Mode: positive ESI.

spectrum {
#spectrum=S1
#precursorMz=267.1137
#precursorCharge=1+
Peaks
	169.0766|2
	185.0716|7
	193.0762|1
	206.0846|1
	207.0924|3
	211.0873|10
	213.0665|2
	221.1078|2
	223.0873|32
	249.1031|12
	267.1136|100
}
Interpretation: Ion formula C16H15N2O2+; adduct and structure open. Elutes at 3.6 min.
Annotated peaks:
- 267.1136 = C16H15N2O2+ (precursor)
- 249.1031 = C16H13N2O+ loss of H2O
- 223.0873 = C14H11N2O+ loss of C2H4O
- 221.1078 = C15H13N2+ loss of CH2O2
- 213.0665 = C12H9N2O2+ loss of C4H6
- 211.0873 = C13H11N2O+ loss of C3H4O
- 207.0924 = C14H11N2+ loss of C2H4O2
- 185.0716 = C11H9N2O+ loss of C5H6O
- 169.0766 = C11H9N2+ loss of C5H6O2

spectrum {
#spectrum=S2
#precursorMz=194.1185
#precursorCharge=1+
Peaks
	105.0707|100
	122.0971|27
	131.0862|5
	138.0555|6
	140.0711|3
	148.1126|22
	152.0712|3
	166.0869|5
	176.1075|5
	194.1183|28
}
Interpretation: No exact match. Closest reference: C3 1 N-Acyl 2-phenylethylamine, C=CC(=O)NCCc1ccccc1 ([M+H]+ 176.1070), shifted by +18.0106 (+H2O). That gives C11H16NO2+. Reads as water added: a hydrated form, or a less dehydrated ion of the same compound. The formula is firmer than the structure. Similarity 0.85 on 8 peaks. Elutes at 3.7 min.
Annotated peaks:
- 194.1183 = C11H16NO2+ (precursor)
- 176.1075 = C11H14NO+ loss of H2O
- 166.0869 = C9H12NO2+ loss of C2H4
- 152.0712 = C8H10NO2+ loss of C3H6
- 148.1126 = C10H14N+ loss of CH2O2
- 131.0862 = C10H11+ loss of CH5NO2
- 122.0971 = C8H12N+ loss of C3H4O2
- 105.0707 = C8H9+ loss of C3H7NO2

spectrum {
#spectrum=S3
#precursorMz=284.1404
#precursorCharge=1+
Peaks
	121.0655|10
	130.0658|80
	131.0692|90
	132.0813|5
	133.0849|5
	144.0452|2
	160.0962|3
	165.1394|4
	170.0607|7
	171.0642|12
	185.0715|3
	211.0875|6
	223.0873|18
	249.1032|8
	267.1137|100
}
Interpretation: Ion formula C16H18N3O2+; adduct and structure open. Elutes at 3.7 min.
Annotated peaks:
- 267.1137 = C16H15N2O2+ loss of NH3
- 249.1032 = C16H13N2O+ loss of H2O + NH3
- 223.0873 = C14H11N2O+ loss of C2H7NO
- 211.0875 = C13H11N2O+ loss of C3H7NO
- 170.0607 = C11H8NO+
- 132.0813 = C9H10N+
- 130.0658 = C9H8N+
- 121.0655 = C8H9O+

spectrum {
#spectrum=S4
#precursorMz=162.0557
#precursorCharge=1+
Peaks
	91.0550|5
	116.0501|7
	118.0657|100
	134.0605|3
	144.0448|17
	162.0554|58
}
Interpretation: Level 2: Indole-3-carboxylic acid | C9H7NO2 | [M+H]+ | O=C(O)c1c[nH]c2ccccc12. Belongs to Indoles and derivatives. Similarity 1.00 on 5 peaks. Elutes at 3.7 min.
Annotated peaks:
- 162.0554 = C9H8NO2+ (precursor)
- 144.0448 = C9H6NO+ loss of H2O
- 134.0605 = C8H8NO+ loss of CO
- 118.0657 = C8H8N+ loss of CO2
- 116.0501 = C8H6N+ loss of CH2O2
- 91.0550 = C7H7+ loss of C2HNO2

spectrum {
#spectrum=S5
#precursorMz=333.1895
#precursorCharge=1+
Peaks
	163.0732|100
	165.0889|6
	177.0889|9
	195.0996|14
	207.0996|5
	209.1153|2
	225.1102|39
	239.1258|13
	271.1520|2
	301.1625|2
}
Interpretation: Ion C12H25N6O5+, likely [M+H]+ of C12H24N6O5; structure open. Elutes at 3.7 min.
Candidates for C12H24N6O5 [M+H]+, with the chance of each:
- 47% COCN(COC)c1nc(NCO)nc(N(COC)COC)n1
- 30% COCNc1nc(N(CO)COC)nc(N(COC)COC)n1
- 23% other
Annotated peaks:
- 239.1258 = C9H15N6O2+ loss of C3H10O3
- 207.0996 = C7H15N2O5+
- 165.0889 = C6H9N6+

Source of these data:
Organisms in the study include: Epicoccum, Bacillus
Instrument: Q Exactive
Preparation in this study: Crude extracts of 1 L cultures grown for 1 week; analysed on a Q Exactive mass spectrometer.
Study design: Crude extracts of fungal and bacterial strains isolated from citrus trees under high citrus greening (HLB) pressure were profiled by LC-MS. All strains inhibited Liberibacter crescens in vitro. The design has no replicated comparison groups.
Setting: light
Time: 1 week
Material: crude extract of culture
Project: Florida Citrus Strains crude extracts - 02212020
Keywords: citrus
